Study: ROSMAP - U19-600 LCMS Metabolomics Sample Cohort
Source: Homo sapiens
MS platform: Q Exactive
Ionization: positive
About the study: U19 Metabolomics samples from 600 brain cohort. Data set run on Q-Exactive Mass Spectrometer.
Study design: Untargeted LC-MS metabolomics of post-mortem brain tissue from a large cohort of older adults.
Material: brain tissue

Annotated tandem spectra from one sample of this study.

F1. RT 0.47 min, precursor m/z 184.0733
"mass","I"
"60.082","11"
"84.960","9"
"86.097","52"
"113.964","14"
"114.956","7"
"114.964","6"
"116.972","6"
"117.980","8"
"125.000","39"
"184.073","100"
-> Ion formula C5H15NO4P+; adduct and structure open. Likely class: Organonitrogen compounds.
Peaks:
- m/z 60.082 C3H10N+
- m/z 86.097 C5H12N+ loss of H3PO4
- m/z 125.000 C2H6O4P+ loss of C3H9N
- m/z 184.073 precursor

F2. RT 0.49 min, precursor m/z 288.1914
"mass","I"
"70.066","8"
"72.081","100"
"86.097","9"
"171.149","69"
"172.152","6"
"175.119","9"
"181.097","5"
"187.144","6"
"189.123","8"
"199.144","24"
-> Ion C13H26N3O4+, likely [M+H]+ of C13H25N3O4; structure open.
Peaks:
- m/z 70.066 C4H8N+
- m/z 72.081 C4H10N+
- m/z 86.097 C5H12N+
- m/z 171.149 C9H19N2O+
- m/z 187.144 C9H19N2O2+
- m/z 189.123 C8H17N2O3+ loss of C5H9NO
- m/z 199.144 C10H19N2O2+ loss of C3H7NO2

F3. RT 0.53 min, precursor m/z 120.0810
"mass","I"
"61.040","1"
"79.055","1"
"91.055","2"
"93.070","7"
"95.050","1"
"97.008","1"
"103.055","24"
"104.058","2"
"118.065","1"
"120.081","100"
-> Ion formula C8H10N+; adduct and structure open.
Peaks:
- m/z 91.055 C7H7+ loss of CH3N
- m/z 93.070 C7H9+ loss of HCN
- m/z 103.055 C8H7+ loss of NH3
- m/z 120.081 precursor

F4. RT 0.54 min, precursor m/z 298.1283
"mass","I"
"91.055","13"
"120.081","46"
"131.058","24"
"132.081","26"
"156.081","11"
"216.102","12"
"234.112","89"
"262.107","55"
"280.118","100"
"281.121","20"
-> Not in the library, but it fragments like a known compound (O=CC(NC(Cc1ccccc1)C(=O)O)C(O)C(O)C(O)CO) offset by -30.0106 = -CH2O. That gives C14H19NO6 ([M+H]+). The scaffold is a hypothesis.
Peaks:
- m/z 91.055 C7H7+
- m/z 120.081 C8H10N+
- m/z 132.081 C9H10N+
- m/z 156.081 C11H10N+
- m/z 216.102 C13H14NO2+ loss of CH6O4
- m/z 234.112 C13H16NO3+ loss of CH2O2 + H2O
- m/z 262.107 C14H16NO4+ loss of 2 H2O
- m/z 280.118 C14H18NO5+ loss of H2O

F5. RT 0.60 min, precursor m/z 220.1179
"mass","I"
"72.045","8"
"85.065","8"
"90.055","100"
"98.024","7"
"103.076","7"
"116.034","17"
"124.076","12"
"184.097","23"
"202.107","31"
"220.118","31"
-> Putatively pantothenic acid (C9H17NO5, [M+H]+): CC(C)(CO)C(O)C(=O)NCCC(=O)O.
Peaks:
- m/z 72.045 C3H6NO+
- m/z 85.065 C5H9O+
- m/z 90.055 C3H8NO2+
- m/z 98.024 C4H4NO2+
- m/z 103.076 C5H11O2+ (*C(O)C(C)(C)CO)
- m/z 116.034 C4H6NO3+ (*C(=O)NCCC(=O)O)
- m/z 124.076 C7H10NO+ loss of C2H8O4
- m/z 184.097 C9H14NO3+ loss of 2 H2O
- m/z 202.107 C9H16NO4+ loss of H2O
- m/z 220.118 precursor

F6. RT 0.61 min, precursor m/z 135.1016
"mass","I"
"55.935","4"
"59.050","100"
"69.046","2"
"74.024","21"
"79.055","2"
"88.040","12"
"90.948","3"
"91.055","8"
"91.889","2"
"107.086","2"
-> Ion C6H15O3+, likely [M+H]+ of C6H14O3; structure open. Likely class: Organooxygen compounds.
Peaks:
- m/z 59.050 C3H7O+ loss of C3H8O2

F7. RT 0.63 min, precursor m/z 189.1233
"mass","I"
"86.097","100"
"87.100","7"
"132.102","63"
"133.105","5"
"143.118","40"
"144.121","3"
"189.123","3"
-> Ion C8H17N2O3+, likely [M+H]+ of C8H16N2O3; structure open. Likely class: Carboxylic acids and derivatives.
Candidates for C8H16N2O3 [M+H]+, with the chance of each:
- Gly-Ile, CCC(C)C(NC(=O)CN)C(=O)O: 15%
- Gly-Leu, CC(C)CC(NC(=O)CN)C(=O)O: 12%
- other: 73%
Peaks:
- m/z 86.097 C5H12N+
- m/z 132.102 C6H14NO2+ loss of C2H3NO
- m/z 143.118 C7H15N2O+ loss of CH2O2
- m/z 189.123 precursor

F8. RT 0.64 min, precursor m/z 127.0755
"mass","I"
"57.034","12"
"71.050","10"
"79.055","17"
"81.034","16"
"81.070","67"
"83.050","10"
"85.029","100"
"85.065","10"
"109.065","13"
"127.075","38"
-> Ion formula C7H11O2+; adduct and structure open.
Peaks:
- m/z 57.034 C3H5O+ loss of C4H6O
- m/z 71.050 C4H7O+ loss of C3H4O
- m/z 79.055 C6H7+ loss of CH4O2
- m/z 81.034 C5H5O+ loss of C2H6O
- m/z 81.070 C6H9+ loss of CH2O2
- m/z 83.050 C5H7O+ loss of C2H4O
- m/z 85.029 C4H5O2+ loss of C3H6
- m/z 85.065 C5H9O+ loss of C2H2O
- m/z 109.065 C7H9O+ loss of H2O
- m/z 127.075 precursor

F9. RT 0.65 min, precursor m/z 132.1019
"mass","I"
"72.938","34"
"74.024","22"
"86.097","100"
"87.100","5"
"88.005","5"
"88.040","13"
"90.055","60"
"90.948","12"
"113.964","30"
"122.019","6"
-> Ion C6H14NO2+, likely [M+H]+ of C6H13NO2; structure open. Likely class: Carboxylic acids and derivatives.
Candidates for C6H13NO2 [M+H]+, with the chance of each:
- 2-(propan-2-ylamino)propanoic acid, CC(C)NC(C)C(=O)O: 10%
- Leucine, CC(C)CC(N)C(=O)O: 7%
- other: 83%
Peaks:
- m/z 74.024 C2H4NO2+ loss of C4H10
- m/z 86.097 C5H12N+ loss of CH2O2
- m/z 88.040 C3H6NO2+ loss of C3H8
- m/z 90.055 C3H8NO2+ loss of C3H6

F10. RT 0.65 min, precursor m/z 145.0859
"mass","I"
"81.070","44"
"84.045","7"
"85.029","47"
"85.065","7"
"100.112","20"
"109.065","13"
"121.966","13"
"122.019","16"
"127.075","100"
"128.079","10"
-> Ion C7H13O3+, likely [M+H]+ of C7H12O3; structure open.
Candidates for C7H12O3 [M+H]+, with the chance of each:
- 3-(oxolan-2-yl)propanoic acid, O=C(O)CCC1CCCO1: 6%
- 5-(2-hydroxypropyl)oxolan-2-one, CC(O)CC1CCC(=O)O1: 4%
- other: 90%
Peaks:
- m/z 81.070 C6H9+ loss of CH2O2 + H2O
- m/z 85.029 C4H5O2+ loss of C3H8O
- m/z 85.065 C5H9O+ loss of C2H4O2
- m/z 109.065 C7H9O+ loss of 2 H2O
- m/z 127.075 C7H11O2+ loss of H2O

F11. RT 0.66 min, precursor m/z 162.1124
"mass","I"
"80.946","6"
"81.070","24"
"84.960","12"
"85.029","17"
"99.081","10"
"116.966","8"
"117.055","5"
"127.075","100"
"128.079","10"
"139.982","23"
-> Ion C7H16NO3+, likely [M+NH4]+ of C7H12O3; structure open.
Peaks:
- m/z 81.070 C6H9+ loss of CH7NO3
- m/z 85.029 C4H5O2+ loss of C3H11NO
- m/z 99.081 C6H11O+ loss of CH5NO2
- m/z 117.055 C5H9O3+ loss of C2H7N
- m/z 127.075 C7H11O2+ loss of H2O + NH3

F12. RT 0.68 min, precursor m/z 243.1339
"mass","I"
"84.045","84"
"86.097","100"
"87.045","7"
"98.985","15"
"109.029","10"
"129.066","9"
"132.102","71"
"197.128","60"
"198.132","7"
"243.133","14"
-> Ion formula C11H19N2O4+; adduct and structure open. Likely class: Carboxylic acids and derivatives.
Peaks:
- m/z 84.045 C4H6NO+
- m/z 86.097 C5H12N+
- m/z 87.045 C4H7O2+
- m/z 109.029 C6H5O2+
- m/z 129.066 C5H9N2O2+
- m/z 132.102 C6H14NO2+
- m/z 197.128 C10H17N2O2+ loss of CH2O2
- m/z 243.133 precursor

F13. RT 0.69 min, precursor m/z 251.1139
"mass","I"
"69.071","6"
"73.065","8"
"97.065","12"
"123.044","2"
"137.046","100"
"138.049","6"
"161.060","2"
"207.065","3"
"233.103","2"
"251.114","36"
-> Ion C11H15N4O3+, likely [M+H]+ of C11H14N4O3; structure open.
Candidates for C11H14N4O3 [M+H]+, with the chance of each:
- O=C(O)CCCCCn1cnc2c(=O)[nH]cnc21 (in silico): 18%
- Aristeromycin M, CC1CC(n2cnc3c(=O)[nH]cnc32)C(O)C1O: 6%
- other: 76%
Peaks:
- m/z 69.071 C5H9+
- m/z 73.065 C4H9O+
- m/z 97.065 C6H9O+
- m/z 137.046 C5H5N4O+
- m/z 251.114 precursor

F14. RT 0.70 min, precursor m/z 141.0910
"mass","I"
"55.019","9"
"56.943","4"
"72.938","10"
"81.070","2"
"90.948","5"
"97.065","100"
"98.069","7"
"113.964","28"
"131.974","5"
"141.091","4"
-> Ion formula C8H13O2+; adduct and structure open.
Candidates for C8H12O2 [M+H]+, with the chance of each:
- ethenyl hex-2-enoate, C=COC(=O)C=CCCC: 23%
- 6-ethenoxyhex-1-en-3-one, C=COCCCC(=O)C=C: 7%
- CCCC=CC(=O)CC=O (in silico): 5%
- 5-oxooct-6-enal, CC=CC(=O)CCCC=O: 4%
- ethenyl 4-methylpent-2-enoate, C=COC(=O)C=CC(C)C: 4%
- other: 57%
Peaks:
- m/z 55.019 C3H3O+ loss of C5H10O
- m/z 97.065 C6H9O+ loss of C2H4O
- m/z 141.091 precursor

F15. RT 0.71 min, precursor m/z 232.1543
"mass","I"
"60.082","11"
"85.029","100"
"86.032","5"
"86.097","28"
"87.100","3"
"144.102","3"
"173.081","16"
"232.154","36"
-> Lipid CAR 4:0 (C11H21NO4, [M+H]+), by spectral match.
Peaks:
- m/z 60.082 C3H10N+
- m/z 85.029 C4H5O2+
- m/z 144.102 C7H14NO2+ loss of C4H8O2
- m/z 173.081 C8H13O4+ loss of C3H9N
- m/z 232.154 precursor

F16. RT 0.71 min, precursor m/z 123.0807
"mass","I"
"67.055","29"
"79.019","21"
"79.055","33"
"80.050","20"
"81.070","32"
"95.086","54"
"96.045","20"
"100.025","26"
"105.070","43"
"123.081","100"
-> Ion formula C8H11O+; adduct and structure open. Possibly formed in the source.
Peaks:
- m/z 67.055 C5H7+ loss of C3H4O
- m/z 79.019 C5H3O+ loss of C3H8
- m/z 79.055 C6H7+ loss of C2H4O
- m/z 81.070 C6H9+ loss of C2H2O
- m/z 95.086 C7H11+ loss of CO
- m/z 105.070 C8H9+ loss of H2O
- m/z 123.081 precursor

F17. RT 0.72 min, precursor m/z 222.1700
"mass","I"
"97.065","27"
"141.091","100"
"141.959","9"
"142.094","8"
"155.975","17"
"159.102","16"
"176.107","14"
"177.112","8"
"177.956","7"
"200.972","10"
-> Ion C10H24NO4+, likely [M+NH4]+ of C10H20O4; structure open.
Peaks:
- m/z 97.065 C6H9O+
- m/z 141.091 C8H13O2+ loss of C2H11NO2
- m/z 159.102 C8H15O3+ loss of C2H9NO
- m/z 177.112 C8H17O4+ loss of C2H7N

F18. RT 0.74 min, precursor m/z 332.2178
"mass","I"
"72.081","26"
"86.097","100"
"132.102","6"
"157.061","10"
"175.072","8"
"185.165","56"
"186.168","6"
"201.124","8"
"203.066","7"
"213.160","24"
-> Ion C15H30N3O5+, likely [M+H]+ of C15H29N3O5; structure open.
Candidates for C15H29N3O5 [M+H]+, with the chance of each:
- Leu-Val-Thr, CC(C)CC(N)C(=O)NC(C(=O)NC(C(=O)O)C(C)O)C(C)C: 9%
- Ile-Val-Thr, CCC(C)C(N)C(=O)NC(C(=O)NC(C(=O)O)C(C)O)C(C)C: 3%
- other: 88%
Peaks:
- m/z 72.081 C4H10N+
- m/z 86.097 C5H12N+
- m/z 132.102 C6H14NO2+
- m/z 157.061 C6H9N2O3+
- m/z 175.072 C6H11N2O4+
- m/z 185.165 C10H21N2O+
- m/z 201.124 C9H17N2O3+
- m/z 203.066 C7H11N2O5+
- m/z 213.160 C11H21N2O2+

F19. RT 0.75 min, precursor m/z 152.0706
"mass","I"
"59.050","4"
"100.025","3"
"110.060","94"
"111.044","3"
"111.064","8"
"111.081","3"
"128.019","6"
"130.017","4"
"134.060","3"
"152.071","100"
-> C8H9NO2, seen as [M+H]+; assigned to Acetaminophen, CC(=O)Nc1ccc(O)cc1. Likely class: Phenols.
Candidates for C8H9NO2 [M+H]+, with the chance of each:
- Acetaminophen, CC(=O)Nc1ccc(O)cc1: 94%
- other: 6%
Peaks:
- m/z 110.060 C6H8NO+ loss of C2H2O
- m/z 152.071 precursor

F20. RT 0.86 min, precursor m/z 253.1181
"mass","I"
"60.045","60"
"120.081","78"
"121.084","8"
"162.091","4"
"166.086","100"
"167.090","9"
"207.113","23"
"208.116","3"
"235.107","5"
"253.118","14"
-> Ser-phe, C12H16N2O4, [M+H]+, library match (level 2). SMILES NC(CO)C(=O)NC(Cc1ccccc1)C(=O)O. Class: Organic acids and derivatives / Carboxylic acids and derivatives.
Peaks:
- m/z 60.045 C2H6NO+
- m/z 120.081 C8H10N+ phenylalanine immonium
- m/z 162.091 C10H12NO+ loss of C2H5NO3
- m/z 166.086 C9H12NO2+ (*NC(Cc1ccccc1)C(=O)O)
- m/z 207.113 C11H15N2O2+ loss of CH2O2
- m/z 235.107 C12H15N2O3+ loss of H2O
- m/z 253.118 precursor

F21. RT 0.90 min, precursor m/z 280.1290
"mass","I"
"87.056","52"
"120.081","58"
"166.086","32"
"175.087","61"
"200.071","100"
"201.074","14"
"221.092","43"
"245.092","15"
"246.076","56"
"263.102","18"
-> Putatively asparaginyl-phenylalanine (C13H17N3O4, [M+H]+): NC(=O)CC(N)C(=O)NC(Cc1ccccc1)C(=O)O.
Peaks:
- m/z 87.056 C3H7N2O+
- m/z 120.081 C8H10N+ phenylalanine immonium
- m/z 166.086 C9H12NO2+ (*NC(Cc1ccccc1)C(=O)O)
- m/z 175.087 C10H11N2O+
- m/z 200.071 C12H10NO2+ loss of CH8N2O2
- m/z 221.092 C11H13N2O3+ (*C(N)C(=O)NC(Cc1ccccc1)C(=O)O)
- m/z 245.092 C13H13N2O3+ loss of H2O + NH3
- m/z 263.102 C13H15N2O4+ loss of NH3

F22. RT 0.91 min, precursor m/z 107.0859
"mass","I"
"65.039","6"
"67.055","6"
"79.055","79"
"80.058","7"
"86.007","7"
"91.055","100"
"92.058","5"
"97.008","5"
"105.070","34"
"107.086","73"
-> Ion formula C8H11+; adduct and structure open.
Candidates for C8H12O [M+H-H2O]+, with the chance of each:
- 2,5-dimethylcyclohexa-2,4-dien-1-ol, CC1=CC=C(C)C(O)C1: 7%
- 1,5-dimethylcyclohexa-2,4-dien-1-ol, CC1=CC=CC(C)(O)C1: 6%
- 1,4-dimethylcyclohexa-2,4-dien-1-ol, CC1=CCC(C)(O)C=C1: 5%
- other: 82%
Peaks:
- m/z 65.039 C5H5+ loss of C3H6
- m/z 67.055 C5H7+ loss of C3H4
- m/z 79.055 C6H7+ loss of C2H4
- m/z 91.055 C7H7+ loss of CH4
- m/z 107.086 precursor

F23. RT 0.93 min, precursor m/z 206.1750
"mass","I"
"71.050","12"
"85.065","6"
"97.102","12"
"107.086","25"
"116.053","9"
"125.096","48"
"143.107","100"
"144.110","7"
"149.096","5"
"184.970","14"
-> Ion C10H24NO3+, likely [M+NH4]+ of C10H20O3; structure open.
Peaks:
- m/z 71.050 C4H7O+
- m/z 85.065 C5H9O+
- m/z 97.102 C7H13+
- m/z 107.086 C8H11+ loss of C2H13NO3
- m/z 125.096 C8H13O+ loss of C2H11NO2
- m/z 143.107 C8H15O2+ loss of C2H9NO

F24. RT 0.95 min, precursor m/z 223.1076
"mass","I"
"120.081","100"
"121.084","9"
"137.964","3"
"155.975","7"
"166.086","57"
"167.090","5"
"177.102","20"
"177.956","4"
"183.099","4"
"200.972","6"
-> Level 2: Glycyl-L-phenylalanine | C11H14N2O3 | [M+H]+ | c1cccc(CC(NC(=O)CN)C(=O)O)c1. Compound class: Organic acids and derivatives / Carboxylic acids and derivatives.
Peaks:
- m/z 120.081 C8H10N+ phenylalanine immonium
- m/z 166.086 C9H12NO2+ (*NC(Cc1ccccc1)C(=O)O)
- m/z 177.102 C10H13N2O+ loss of CH2O2

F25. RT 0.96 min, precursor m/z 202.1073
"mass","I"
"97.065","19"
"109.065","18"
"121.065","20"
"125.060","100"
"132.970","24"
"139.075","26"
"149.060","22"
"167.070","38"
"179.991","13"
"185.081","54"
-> Ion formula C9H16NO4+; adduct and structure open.
Peaks:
- m/z 97.065 C6H9O+
- m/z 109.065 C7H9O+ loss of C2H7NO3
- m/z 121.065 C8H9O+ loss of CH7NO3
- m/z 125.060 C7H9O2+ loss of C2H7NO2
- m/z 139.075 C8H11O2+ loss of CH5NO2
- m/z 149.060 C9H9O2+ loss of 2 H2O + NH3
- m/z 167.070 C9H11O3+ loss of H2O + NH3
- m/z 185.081 C9H13O4+ loss of NH3

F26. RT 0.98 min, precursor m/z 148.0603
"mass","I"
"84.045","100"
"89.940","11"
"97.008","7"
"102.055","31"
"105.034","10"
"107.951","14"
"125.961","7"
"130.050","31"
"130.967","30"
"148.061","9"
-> C5H9NO4, seen as [M+H]+; assigned to glutamic acid, NC(CCC(=O)O)C(=O)O.
Candidates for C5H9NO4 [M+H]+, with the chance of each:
- glutamic acid, NC(CCC(=O)O)C(=O)O: 94%
- other: 6%
Peaks:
- m/z 84.045 C4H6NO+ loss of CH2O2 + H2O
- m/z 102.055 C4H8NO2+ loss of CH2O2
- m/z 130.050 C5H8NO3+ loss of H2O
- m/z 148.061 precursor

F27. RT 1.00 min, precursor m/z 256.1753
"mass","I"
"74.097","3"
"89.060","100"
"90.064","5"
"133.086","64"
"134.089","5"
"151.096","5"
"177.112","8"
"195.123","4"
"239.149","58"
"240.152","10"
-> C10H22O6, seen as [M+NH4]+; assigned to pentaethylene glycol, OCCOCCOCCOCCOCCO. Likely class: Organooxygen compounds.
Candidates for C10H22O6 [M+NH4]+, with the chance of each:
- pentaethylene glycol, OCCOCCOCCOCCOCCO: 91%
- other: 9%
Peaks:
- m/z 89.060 C4H9O2+ (*CCOCCO)
- m/z 133.086 C6H13O3+ (*CCOCCOCCO)
- m/z 151.096 C6H15O4+ (*OCCOCCOCCO)
- m/z 177.112 C8H17O4+ (*CCOCCOCCOCCO)
- m/z 195.123 C8H19O5+ (*OCCOCCOCCOCCO)
- m/z 239.149 C10H23O6+ loss of NH3

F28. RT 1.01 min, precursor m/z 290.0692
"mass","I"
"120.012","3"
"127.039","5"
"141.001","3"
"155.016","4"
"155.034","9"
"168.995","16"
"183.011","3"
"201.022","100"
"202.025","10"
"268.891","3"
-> Ion formula C11H16NO6S+; adduct and structure open. Likely class: Carboxylic acids and derivatives.
Peaks:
- m/z 127.039 C6H7O3+
- m/z 155.034 C7H7O4+
- m/z 168.995 C7H5O3S+
- m/z 201.022 C8H9O4S+ loss of C3H7NO2

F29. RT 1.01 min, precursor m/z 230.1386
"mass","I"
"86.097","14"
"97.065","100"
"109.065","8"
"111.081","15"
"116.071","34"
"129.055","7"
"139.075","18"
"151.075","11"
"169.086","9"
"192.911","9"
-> Ion formula C11H20NO4+; adduct and structure open.
Peaks:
- m/z 86.097 C5H12N+
- m/z 97.065 C6H9O+
- m/z 109.065 C7H9O+
- m/z 111.081 C7H11O+
- m/z 116.071 C5H10NO2+
- m/z 129.055 C6H9O3+
- m/z 139.075 C8H11O2+ loss of C3H9NO2
- m/z 151.075 C9H11O2+ loss of C2H9NO2
- m/z 169.086 C9H13O3+ loss of C2H7NO

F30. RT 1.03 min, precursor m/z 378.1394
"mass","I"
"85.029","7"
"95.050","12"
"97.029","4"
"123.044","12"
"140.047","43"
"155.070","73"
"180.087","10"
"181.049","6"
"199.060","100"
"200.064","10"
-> [M+NH4]+ of C15H20O10: Glucosyringic acid, COc1cc(C(=O)O)cc(OC)c1OC1OC(CO)C(O)C(O)C1O, or an isomer much like it. Likely class: Tannins.
Candidates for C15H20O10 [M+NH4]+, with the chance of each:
- Glucosyringic acid, COc1cc(C(=O)O)cc(OC)c1OC1OC(CO)C(O)C(O)C1O: 40%
- Benzoic acid + 1O, 2MeO, O-Hex, COc1cc(C(=O)OC2OC(CO)C(O)C(O)C2O)cc(OC)c1O: 12%
- other: 48%
Peaks:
- m/z 85.029 C4H5O2+
- m/z 95.050 C6H7O+
- m/z 97.029 C5H5O2+
- m/z 123.044 C7H7O2+
- m/z 140.047 C7H8O3+•
- m/z 155.070 C8H11O3+
- m/z 180.087 C6H14NO5+
- m/z 181.049 C9H9O4+
- m/z 199.060 C9H11O5+

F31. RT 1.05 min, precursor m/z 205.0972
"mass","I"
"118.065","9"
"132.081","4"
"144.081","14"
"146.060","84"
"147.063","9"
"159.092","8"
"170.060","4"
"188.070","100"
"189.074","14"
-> [M+H]+ of Tryptophan (C11H12N2O2); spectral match. NC(Cc1c[nH]c2ccccc12)C(=O)O The isomer O=C(O)CNCc1c[nH]c2ccccc12 fits about as well. Class: Organoheterocyclic compounds > Indoles and derivatives.
Peaks:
- m/z 118.065 C8H8N+ loss of C3H5NO2
- m/z 132.081 C9H10N+ loss of C2H3NO2
- m/z 144.081 C10H10N+ loss of CH3NO2
- m/z 146.060 C9H8NO+ loss of C2H5NO
- m/z 159.092 C10H11N2+ loss of CH2O2
- m/z 170.060 C11H8NO+ loss of H2O + NH3
- m/z 188.070 C11H10NO2+ loss of NH3

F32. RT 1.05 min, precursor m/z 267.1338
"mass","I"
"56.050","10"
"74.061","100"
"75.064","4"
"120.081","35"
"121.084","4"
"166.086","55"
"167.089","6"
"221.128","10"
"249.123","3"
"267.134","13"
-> H-Thr-Phe-OH, C13H18N2O4, [M+H]+, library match (level 2). SMILES CC(O)C(N)C(=O)NC(Cc1ccccc1)C(=O)O. (Organic acids and derivatives / Carboxylic acids and derivatives).
Peaks:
- m/z 56.050 C3H6N+
- m/z 74.061 C3H8NO+
- m/z 120.081 C8H10N+ phenylalanine immonium
- m/z 166.086 C9H12NO2+ (*NC(Cc1ccccc1)C(=O)O)
- m/z 221.128 C12H17N2O2+ loss of CH2O2
- m/z 249.123 C13H17N2O3+ loss of H2O
- m/z 267.134 precursor

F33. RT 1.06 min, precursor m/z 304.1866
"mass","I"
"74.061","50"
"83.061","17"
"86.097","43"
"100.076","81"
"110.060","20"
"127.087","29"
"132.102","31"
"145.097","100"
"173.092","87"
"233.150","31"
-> Ion C13H26N3O5+, likely [M+H]+ of C13H25N3O5; structure open. Likely class: Polypeptides.
Candidates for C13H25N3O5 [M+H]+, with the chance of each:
- Ala-Thr-Leu, CC(C)CC(NC(=O)C(NC(=O)C(C)N)C(C)O)C(=O)O: 11%
- Thr-Ala-Leu, CC(C)CC(NC(=O)C(C)NC(=O)C(N)C(C)O)C(=O)O: 6%
- Ala-Thr-Ile, CCC(C)C(NC(=O)C(NC(=O)C(C)N)C(C)O)C(=O)O: 4%
- other: 79%
Peaks:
- m/z 74.061 C3H8NO+
- m/z 83.061 C4H7N2+
- m/z 86.097 C5H12N+
- m/z 100.076 C5H10NO+
- m/z 110.060 C6H8NO+
- m/z 127.087 C6H11N2O+
- m/z 132.102 C6H14NO2+
- m/z 145.097 C6H13N2O2+
- m/z 173.092 C7H13N2O3+
- m/z 233.150 C10H21N2O4+ loss of C3H5NO

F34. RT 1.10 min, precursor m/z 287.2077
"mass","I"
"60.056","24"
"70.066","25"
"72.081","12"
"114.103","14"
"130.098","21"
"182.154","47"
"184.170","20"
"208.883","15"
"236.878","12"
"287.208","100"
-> Ion C13H27N4O3+, likely [M+H]+ of C13H26N4O3; structure open. Likely class: Carboxylic acids and derivatives.
Peaks:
- m/z 70.066 C4H8N+
- m/z 72.081 C4H10N+
- m/z 114.103 C5H12N3+
- m/z 130.098 C5H12N3O+
- m/z 182.154 C11H20NO+
- m/z 184.170 C11H22NO+
- m/z 287.208 precursor

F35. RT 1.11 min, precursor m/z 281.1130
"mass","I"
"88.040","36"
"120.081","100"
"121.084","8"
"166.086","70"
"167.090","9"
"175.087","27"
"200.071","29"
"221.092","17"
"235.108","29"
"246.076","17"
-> [M+H]+, C13H16N2O5, NC(CC(=O)O)C(O)=NC(Cc1ccccc1)C(=O)O, Asp-Phe [level 2] Stereochemistry is not determined.
Peaks:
- m/z 88.040 C3H6NO2+
- m/z 120.081 C8H10N+ phenylalanine immonium
- m/z 166.086 C9H12NO2+
- m/z 175.087 C10H11N2O+
- m/z 200.071 C12H10NO2+ loss of CH7NO3
- m/z 221.092 C11H13N2O3+ (*C(N)C(O)=NC(Cc1ccccc1)C(=O)O)
- m/z 235.108 C12H15N2O3+ loss of CH2O2
- m/z 246.076 C13H12NO4+ loss of H2O + NH3

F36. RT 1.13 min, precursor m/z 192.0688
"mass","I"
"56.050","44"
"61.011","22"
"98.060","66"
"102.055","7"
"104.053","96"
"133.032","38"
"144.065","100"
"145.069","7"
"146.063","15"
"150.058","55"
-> C7H13NO3S, seen as [M+H]+. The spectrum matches N-acetyl-dl-methionine, CSCCC(NC(C)=O)C(=O)O (MSI level 2). The isomer CCCC(=O)NC(CS)C(=O)O fits about as well. Class: Organic acids and derivatives > Carboxylic acids and derivatives.
Peaks:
- m/z 56.050 C3H6N+
- m/z 61.011 C2H5S+
- m/z 98.060 C5H8NO+ loss of C2H6O2S
- m/z 102.055 C4H8NO2+ loss of C3H6OS
- m/z 104.053 C4H10NS+ loss of C3H4O3
- m/z 133.032 C5H9O2S+ loss of C2H5NO
- m/z 144.065 C6H10NO3+ loss of CH4S
- m/z 146.063 C6H12NOS+ loss of CH2O2
- m/z 150.058 C5H12NO2S+ loss of C2H2O

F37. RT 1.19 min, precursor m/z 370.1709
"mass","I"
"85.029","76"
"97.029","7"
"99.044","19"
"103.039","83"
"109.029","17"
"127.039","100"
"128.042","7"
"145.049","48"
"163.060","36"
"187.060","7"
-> Ion C14H28NO10+, likely [M+NH4]+ of C14H24O10; structure open. Likely class: Saccharolipids.
Candidates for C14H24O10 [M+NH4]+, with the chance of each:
- CCOC1OC(COC(=O)CC(C)(O)CC(=O)O)C(O)C(O)C1O: 23%
- CCOC1OC(CO)C(OC(=O)CC(C)(O)CC(=O)O)C(O)C1O: 7%
- other: 70%
Peaks:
- m/z 85.029 C4H5O2+
- m/z 97.029 C5H5O2+
- m/z 99.044 C5H7O2+
- m/z 103.039 C4H7O3+
- m/z 109.029 C6H5O2+
- m/z 127.039 C6H7O3+
- m/z 145.049 C6H9O4+
- m/z 163.060 C6H11O5+
- m/z 187.060 C8H11O5+

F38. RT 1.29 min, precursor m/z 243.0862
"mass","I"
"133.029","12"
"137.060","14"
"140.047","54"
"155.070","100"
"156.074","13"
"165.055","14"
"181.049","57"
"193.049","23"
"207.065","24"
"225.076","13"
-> Ion C11H15O6+, likely [M+H]+ of C11H14O6; structure open. Likely class: Organooxygen compounds.
Candidates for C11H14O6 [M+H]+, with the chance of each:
- 2,3-dihydroxy-1-(4-hydroxy-3,5-dimethoxyphenyl)propan-1-one, COc1cc(C(=O)C(O)CO)cc(OC)c1O: 48%
- methyl 2-hydroxy-2-(4-hydroxy-3,5-dimethoxyphenyl)acetate, COC(=O)C(O)c1cc(OC)c(O)c(OC)c1: 4%
- other: 48%
Peaks:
- m/z 133.029 C8H5O2+
- m/z 137.060 C8H9O2+
- m/z 140.047 C7H8O3+•
- m/z 155.070 C8H11O3+ loss of C3H4O3
- m/z 165.055 C9H9O3+ loss of C2H6O3
- m/z 181.049 C9H9O4+ loss of C2H6O2
- m/z 193.049 C10H9O4+ loss of CH6O2
- m/z 207.065 C11H11O4+ loss of 2 H2O
- m/z 225.076 C11H13O5+ loss of H2O
